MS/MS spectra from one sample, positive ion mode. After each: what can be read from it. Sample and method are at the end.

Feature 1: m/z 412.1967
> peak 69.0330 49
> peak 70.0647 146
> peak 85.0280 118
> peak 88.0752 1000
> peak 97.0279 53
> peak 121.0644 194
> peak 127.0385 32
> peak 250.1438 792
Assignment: Composition C20H30NO8+; not identified further. Estimated probability 0.98. It comes off at 289 s.
Annotated peaks: 250.1438 C14H20NO3+ | 121.0644 C8H9O+ | 97.0279 C5H5O2+ | 88.0752 C4H10NO+ | 85.0280 C4H5O2+ | 70.0647 C4H8N+ | 69.0330 C4H5O+

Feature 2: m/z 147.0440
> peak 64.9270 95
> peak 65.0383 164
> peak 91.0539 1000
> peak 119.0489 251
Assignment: Composition C9H7O2+; not identified further. Estimated probability 1.00. It comes off at 301 s.
Annotated peaks: 119.0489 C8H7O+ loss of CO | 91.0539 C7H7+ loss of C2O2 | 65.0383 C5H5+ loss of C4H2O2

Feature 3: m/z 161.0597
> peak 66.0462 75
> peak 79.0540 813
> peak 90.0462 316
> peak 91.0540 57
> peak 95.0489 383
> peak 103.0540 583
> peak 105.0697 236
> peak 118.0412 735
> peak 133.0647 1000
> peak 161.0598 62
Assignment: Composition C10H9O2+; not identified further. Estimated probability 0.99. It comes off at 304 s.
Annotated peaks: 161.0598 C10H9O2+ precursor | 133.0647 C9H9O+ loss of CO | 118.0412 C8H6O+• | 105.0697 C8H9+ loss of C2O2 | 103.0540 C8H7+ loss of C2H2O2 | 95.0489 C6H7O+ loss of C4H2O | 91.0540 C7H7+ loss of C3H2O2 | 90.0462 C7H6+• | 79.0540 C6H7+ loss of C4H2O2

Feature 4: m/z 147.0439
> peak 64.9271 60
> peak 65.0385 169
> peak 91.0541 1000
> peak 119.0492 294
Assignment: Composition C9H7O2+; not identified further. Estimated probability 1.00. It comes off at 267 s.
Annotated peaks: 119.0492 C8H7O+ loss of CO | 91.0541 C7H7+ loss of C2O2 | 65.0385 C5H5+ loss of C4H2O2

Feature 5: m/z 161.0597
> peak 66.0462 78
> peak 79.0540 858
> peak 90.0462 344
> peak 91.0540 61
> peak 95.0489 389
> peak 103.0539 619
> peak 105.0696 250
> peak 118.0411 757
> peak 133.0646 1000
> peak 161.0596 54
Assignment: Composition C10H9O2+; not identified further. Estimated probability 0.99. It comes off at 301 s.
Annotated peaks: 161.0596 C10H9O2+ precursor | 133.0646 C9H9O+ loss of CO | 118.0411 C8H6O+• | 105.0696 C8H9+ loss of C2O2 | 103.0539 C8H7+ loss of C2H2O2 | 95.0489 C6H7O+ loss of C4H2O | 91.0540 C7H7+ loss of C3H2O2 | 90.0462 C7H6+• | 79.0540 C6H7+ loss of C4H2O2

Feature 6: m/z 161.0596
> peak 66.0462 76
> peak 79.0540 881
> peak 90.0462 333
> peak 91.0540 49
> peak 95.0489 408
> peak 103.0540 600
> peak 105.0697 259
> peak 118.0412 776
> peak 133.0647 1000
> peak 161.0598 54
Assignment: Composition C10H9O2+; not identified further. Estimated probability 0.99. It comes off at 283 s.
Annotated peaks: 161.0598 C10H9O2+ precursor | 133.0647 C9H9O+ loss of CO | 118.0412 C8H6O+• | 105.0697 C8H9+ loss of C2O2 | 103.0540 C8H7+ loss of C2H2O2 | 95.0489 C6H7O+ loss of C4H2O | 91.0540 C7H7+ loss of C3H2O2 | 90.0462 C7H6+• | 79.0540 C6H7+ loss of C4H2O2

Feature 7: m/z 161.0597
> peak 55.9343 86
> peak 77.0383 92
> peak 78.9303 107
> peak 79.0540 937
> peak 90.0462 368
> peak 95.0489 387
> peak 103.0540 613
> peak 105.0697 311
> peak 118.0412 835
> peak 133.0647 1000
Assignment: Composition C10H9O2+; not identified further. Likely class: Cinnamic acids and derivatives. Estimated probability 1.00. It comes off at 276 s.
Annotated peaks: 133.0647 C9H9O+ loss of CO | 118.0412 C8H6O+• | 105.0697 C8H9+ loss of C2O2 | 103.0540 C8H7+ loss of C2H2O2 | 95.0489 C6H7O+ loss of C4H2O | 90.0462 C7H6+• | 79.0540 C6H7+ loss of C4H2O2 | 77.0383 C6H5+ loss of C4H4O2

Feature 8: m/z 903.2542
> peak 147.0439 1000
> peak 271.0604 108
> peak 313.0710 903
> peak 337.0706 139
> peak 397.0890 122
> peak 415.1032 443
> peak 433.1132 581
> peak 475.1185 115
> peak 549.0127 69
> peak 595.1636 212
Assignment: C42H47O22+; most likely C42H46O22 as [M+H]+. No structure assigned. Likely class: Flavonoids. Estimated probability 0.95. It comes off at 279 s.
Annotated peaks: 595.1636 C27H31O15+ | 549.0127 C22H13O17+ | 433.1132 C21H21O10+ | 337.0706 C19H13O6+ | 313.0710 C17H13O6+ | 271.0604 C15H11O5+ | 147.0439 C9H7O2+

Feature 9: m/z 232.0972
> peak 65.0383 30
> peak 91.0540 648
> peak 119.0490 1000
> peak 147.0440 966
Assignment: Composition C13H14NO3+; not identified further. Estimated probability 0.95. It comes off at 277 s.
Annotated peaks: 147.0440 C9H7O2+ loss of C4H7NO | 119.0490 C8H7O+ | 91.0540 C7H7+

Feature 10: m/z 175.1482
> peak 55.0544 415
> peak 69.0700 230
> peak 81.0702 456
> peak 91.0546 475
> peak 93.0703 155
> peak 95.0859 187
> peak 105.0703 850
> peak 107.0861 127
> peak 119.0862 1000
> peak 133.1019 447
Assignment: Composition C13H19+; not identified further. Estimated probability 1.00. It comes off at 285 s.
Annotated peaks: 133.1019 C10H13+ loss of C3H6 | 119.0862 C9H11+ loss of C4H8 | 107.0861 C8H11+ loss of C5H8 | 105.0703 C8H9+ loss of C5H10 | 95.0859 C7H11+ loss of C6H8 | 93.0703 C7H9+ loss of C6H10 | 91.0546 C7H7+ loss of C6H12 | 81.0702 C6H9+ loss of C7H10 | 69.0700 C5H9+ | 55.0544 C4H7+

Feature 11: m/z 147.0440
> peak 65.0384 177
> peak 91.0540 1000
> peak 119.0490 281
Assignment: Composition C9H7O2+; not identified further. Estimated probability 1.00. It comes off at 285 s.
Annotated peaks: 119.0490 C8H7O+ loss of CO | 91.0540 C7H7+ loss of C2O2 | 65.0384 C5H5+ loss of C4H2O2

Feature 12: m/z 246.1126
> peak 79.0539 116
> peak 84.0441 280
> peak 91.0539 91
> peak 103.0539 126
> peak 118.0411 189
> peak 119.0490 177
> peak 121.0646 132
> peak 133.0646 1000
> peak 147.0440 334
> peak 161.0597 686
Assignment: Level 3: related to the [M+H]+ ion of Piperlotine A, COc1ccc(C=CC(=O)N2CCCC2)cc1, with +O -H2 (+13.9793 Da). Formula C14H15NO3, [M+H]+. The scaffold is a hypothesis. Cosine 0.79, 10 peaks. It comes off at 285 s.
Annotated peaks: 161.0597 C10H9O2+ loss of C4H7NO | 147.0440 C9H7O2+ loss of C5H9NO | 133.0646 C9H9O+ | 119.0490 C8H7O+ | 118.0411 C8H6O+• | 103.0539 C8H7+ | 91.0539 C7H7+ | 84.0441 C4H6NO+ | 79.0539 C6H7+

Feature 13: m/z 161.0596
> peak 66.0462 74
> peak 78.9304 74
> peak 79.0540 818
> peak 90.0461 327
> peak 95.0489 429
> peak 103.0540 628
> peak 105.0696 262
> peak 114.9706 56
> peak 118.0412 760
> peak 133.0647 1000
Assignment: Composition C10H9O2+; not identified further. Likely class: Cinnamic acids and derivatives. Estimated probability 1.00. It comes off at 278 s.
Annotated peaks: 133.0647 C9H9O+ loss of CO | 118.0412 C8H6O+• | 105.0696 C8H9+ loss of C2O2 | 103.0540 C8H7+ loss of C2H2O2 | 95.0489 C6H7O+ loss of C4H2O | 90.0461 C7H6+• | 79.0540 C6H7+ loss of C4H2O2

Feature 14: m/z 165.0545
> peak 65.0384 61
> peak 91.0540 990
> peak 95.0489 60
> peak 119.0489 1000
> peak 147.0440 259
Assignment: Composition C9H9O3+; not identified further. Estimated probability 1.00. It comes off at 275 s.
Annotated peaks: 147.0440 C9H7O2+ loss of H2O | 119.0489 C8H7O+ loss of CH2O2 | 95.0489 C6H7O+ loss of C3H2O2 | 91.0540 C7H7+ loss of C2H2O3 | 65.0384 C5H5+

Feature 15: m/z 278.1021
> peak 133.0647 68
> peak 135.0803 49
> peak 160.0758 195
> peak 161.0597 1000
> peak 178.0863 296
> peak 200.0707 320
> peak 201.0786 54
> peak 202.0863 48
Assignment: Ion formula probably C14H16NO5+. Estimated probability 0.76. It comes off at 270 s.
Annotated peaks: 202.0863 C12H12NO2+ loss of C2H4O3 | 200.0707 C12H10NO2+ loss of C2H6O3 | 178.0863 C10H12NO2+ | 161.0597 C10H9O2+ | 160.0758 C10H10NO+ | 135.0803 C9H11O+ | 133.0647 C9H9O+

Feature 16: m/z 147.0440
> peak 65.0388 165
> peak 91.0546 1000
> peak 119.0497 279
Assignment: Composition C9H7O2+; not identified further. May be an in-source fragment. Estimated probability 1.00. It comes off at 298 s.
Annotated peaks: 119.0497 C8H7O+ loss of CO | 91.0546 C7H7+ loss of C2O2 | 65.0388 C5H5+ loss of C4H2O2

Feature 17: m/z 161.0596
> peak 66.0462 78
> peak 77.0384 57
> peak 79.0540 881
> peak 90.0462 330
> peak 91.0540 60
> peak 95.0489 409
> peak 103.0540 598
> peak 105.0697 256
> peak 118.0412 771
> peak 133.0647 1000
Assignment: Composition C10H9O2+; not identified further. Estimated probability 0.99. It comes off at 286 s.
Annotated peaks: 133.0647 C9H9O+ loss of CO | 118.0412 C8H6O+• | 105.0697 C8H9+ loss of C2O2 | 103.0540 C8H7+ loss of C2H2O2 | 95.0489 C6H7O+ loss of C4H2O | 91.0540 C7H7+ loss of C3H2O2 | 90.0462 C7H6+• | 79.0540 C6H7+ loss of C4H2O2 | 77.0384 C6H5+ loss of C4H4O2

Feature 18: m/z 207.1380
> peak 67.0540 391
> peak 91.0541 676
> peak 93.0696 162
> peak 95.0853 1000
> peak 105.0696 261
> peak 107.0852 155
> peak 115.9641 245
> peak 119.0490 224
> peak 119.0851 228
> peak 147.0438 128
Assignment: Composition C13H19O2+; not identified further. Estimated probability 1.00. It comes off at 266 s.
Annotated peaks: 119.0851 C9H11+ loss of C4H8O2 | 119.0490 C8H7O+ loss of C5H12O | 107.0852 C8H11+ | 105.0696 C8H9+ | 95.0853 C7H11+ | 93.0696 C7H9+ | 91.0541 C7H7+ | 67.0540 C5H7+

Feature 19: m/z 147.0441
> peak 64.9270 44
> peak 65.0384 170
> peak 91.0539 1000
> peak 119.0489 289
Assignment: Composition C9H7O2+; not identified further. Estimated probability 1.00. It comes off at 304 s.
Annotated peaks: 119.0489 C8H7O+ loss of CO | 91.0539 C7H7+ loss of C2O2 | 65.0384 C5H5+ loss of C4H2O2

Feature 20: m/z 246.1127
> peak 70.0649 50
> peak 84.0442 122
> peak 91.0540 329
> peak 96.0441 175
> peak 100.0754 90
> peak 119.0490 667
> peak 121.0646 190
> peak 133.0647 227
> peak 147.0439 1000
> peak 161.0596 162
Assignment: Composition C14H16NO3+; not identified further. Estimated probability 0.99. It comes off at 299 s.
Annotated peaks: 161.0596 C10H9O2+ loss of C4H7NO | 147.0439 C9H7O2+ loss of C5H9NO | 133.0647 C9H9O+ | 121.0646 C8H9O+ | 119.0490 C8H7O+ | 100.0754 C5H10NO+ | 96.0441 C5H6NO+ | 91.0540 C7H7+ | 84.0442 C4H6NO+ | 70.0649 C4H8N+

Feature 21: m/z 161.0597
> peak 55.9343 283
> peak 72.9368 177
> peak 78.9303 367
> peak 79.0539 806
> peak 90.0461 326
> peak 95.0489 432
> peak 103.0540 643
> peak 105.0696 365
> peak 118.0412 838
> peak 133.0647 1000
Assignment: Composition C10H9O2+; not identified further. May be an in-source fragment. Estimated probability 1.00. It comes off at 261 s.
Annotated peaks: 133.0647 C9H9O+ loss of CO | 118.0412 C8H6O+• | 105.0696 C8H9+ loss of C2O2 | 103.0540 C8H7+ loss of C2H2O2 | 95.0489 C6H7O+ loss of C4H2O | 90.0461 C7H6+• | 79.0539 C6H7+ loss of C4H2O2

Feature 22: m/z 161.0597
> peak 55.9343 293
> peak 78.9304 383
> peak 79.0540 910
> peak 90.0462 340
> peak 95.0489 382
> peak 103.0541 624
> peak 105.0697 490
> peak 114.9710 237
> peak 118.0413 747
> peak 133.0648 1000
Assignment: Composition C10H9O2+; not identified further. Estimated probability 1.00. It comes off at 269 s.
Annotated peaks: 133.0648 C9H9O+ loss of CO | 118.0413 C8H6O+• | 105.0697 C8H9+ loss of C2O2 | 103.0541 C8H7+ loss of C2H2O2 | 95.0489 C6H7O+ loss of C4H2O | 90.0462 C7H6+• | 79.0540 C6H7+ loss of C4H2O2

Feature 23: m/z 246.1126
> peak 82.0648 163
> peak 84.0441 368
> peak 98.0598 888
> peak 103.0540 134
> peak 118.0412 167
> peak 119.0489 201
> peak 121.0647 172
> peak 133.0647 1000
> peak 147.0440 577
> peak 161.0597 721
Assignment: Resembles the [M+H]+ spectrum of Piperlotine A (COc1ccc(C=CC(=O)N2CCCC2)cc1, m/z 232.1332); the precursor differs by +O -H2. So [M+H]+ of C14H15NO3. Treat the relationship as a lead only. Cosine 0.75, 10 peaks. It comes off at 280 s.
Annotated peaks: 161.0597 C10H9O2+ loss of C4H7NO | 147.0440 C9H7O2+ loss of C5H9NO | 133.0647 C9H9O+ | 119.0489 C8H7O+ | 118.0412 C8H6O+• | 103.0540 C8H7+ | 98.0598 C5H8NO+ | 84.0441 C4H6NO+

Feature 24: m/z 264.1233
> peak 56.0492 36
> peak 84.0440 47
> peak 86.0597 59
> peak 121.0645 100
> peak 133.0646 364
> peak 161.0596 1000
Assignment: Composition C14H18NO4+; not identified further. Estimated probability 1.00. It comes off at 302 s.
Annotated peaks: 161.0596 C10H9O2+ | 133.0646 C9H9O+ | 121.0645 C8H9O+ | 86.0597 C4H8NO+ | 84.0440 C4H6NO+

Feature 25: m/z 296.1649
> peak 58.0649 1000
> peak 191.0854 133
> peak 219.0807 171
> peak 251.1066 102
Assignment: C19H22NO2+; most likely C19H22NO2 as [M]+. No structure assigned. Estimated probability 0.98. It comes off at 297 s.
Annotated peaks: 251.1066 C17H15O2+ loss of C2H7N | 219.0807 C16H11O+ loss of C3H11NO | 191.0854 C15H11+ | 58.0649 C3H8N+
Possible structures for C19H22NO2 [M]+ (probability): COc1ccc2c(c1O)-c1cccc3c1C(C2)[N+](C)(C)CC3 0.14 | COc1cc2c3c(c1O)-c1ccccc1CC3[N+](C)(C)CC2 (in silico) 0.12 | Annonamine, COc1c(O)cc2c3c1-c1ccccc1CC3[N+](C)(C)CC2 0.08 | something else 0.66

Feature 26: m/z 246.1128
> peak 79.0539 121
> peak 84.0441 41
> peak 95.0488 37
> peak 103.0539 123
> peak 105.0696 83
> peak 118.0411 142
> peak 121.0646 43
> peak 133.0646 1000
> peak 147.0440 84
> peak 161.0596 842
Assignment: Composition C14H16NO3+; not identified further. Likely class: Cinnamic acids and derivatives. Estimated probability 1.00. It comes off at 304 s.
Annotated peaks: 161.0596 C10H9O2+ loss of C4H7NO | 147.0440 C9H7O2+ loss of C5H9NO | 133.0646 C9H9O+ | 121.0646 C8H9O+ | 118.0411 C8H6O+• | 105.0696 C8H9+ | 103.0539 C8H7+ | 84.0441 C4H6NO+ | 79.0539 C6H7+

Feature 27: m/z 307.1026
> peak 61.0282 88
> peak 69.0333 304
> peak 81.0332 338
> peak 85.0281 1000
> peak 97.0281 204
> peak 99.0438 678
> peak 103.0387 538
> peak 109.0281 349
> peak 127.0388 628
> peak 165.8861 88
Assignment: Composition C12H19O9+; not identified further. Estimated probability 1.00. It comes off at 279 s.
Annotated peaks: 127.0388 C6H7O3+ | 109.0281 C6H5O2+ | 103.0387 C4H7O3+ | 99.0438 C5H7O2+ | 97.0281 C5H5O2+ | 85.0281 C4H5O2+ | 81.0332 C5H5O+ | 69.0333 C4H5O+ | 61.0282 C2H5O2+

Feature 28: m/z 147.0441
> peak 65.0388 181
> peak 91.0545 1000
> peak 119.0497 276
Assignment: Composition C9H7O2+; not identified further. Estimated probability 1.00. It comes off at 273 s.
Annotated peaks: 119.0497 C8H7O+ loss of CO | 91.0545 C7H7+ loss of C2O2 | 65.0388 C5H5+ loss of C4H2O2

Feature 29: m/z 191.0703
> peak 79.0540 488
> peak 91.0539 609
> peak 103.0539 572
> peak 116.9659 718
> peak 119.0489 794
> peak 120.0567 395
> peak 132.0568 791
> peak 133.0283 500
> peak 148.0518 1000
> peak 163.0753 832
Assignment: Composition C11H11O3+; not identified further. Likely class: Cinnamic acids and derivatives. Estimated probability 1.00. It comes off at 286 s.
Annotated peaks: 163.0753 C10H11O2+ loss of CO | 148.0518 C9H8O2+• | 133.0283 C8H5O2+ loss of C3H6O | 132.0568 C9H8O+• | 120.0567 C8H8O+• | 119.0489 C8H7O+ loss of C3H4O2 | 103.0539 C8H7+ loss of C3H4O3 | 91.0539 C7H7+ | 79.0540 C6H7+

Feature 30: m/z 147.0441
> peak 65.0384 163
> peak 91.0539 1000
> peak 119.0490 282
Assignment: Composition C9H7O2+; not identified further. Estimated probability 1.00. It comes off at 276 s.
Annotated peaks: 119.0490 C8H7O+ loss of CO | 91.0539 C7H7+ loss of C2O2 | 65.0384 C5H5+ loss of C4H2O2

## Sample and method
Organism: Piper
Mass spectrometer: Orbitrap ID-X
Study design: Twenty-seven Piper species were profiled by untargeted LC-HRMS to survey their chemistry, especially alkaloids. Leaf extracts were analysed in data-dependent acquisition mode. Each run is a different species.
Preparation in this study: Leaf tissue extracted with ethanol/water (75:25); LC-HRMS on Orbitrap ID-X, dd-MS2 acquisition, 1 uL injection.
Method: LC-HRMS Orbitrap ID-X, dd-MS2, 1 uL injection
Extract: ethanol/water 75:25
Material: leaf
Study: Piper Plants LC-HRMS Screening
MassIVE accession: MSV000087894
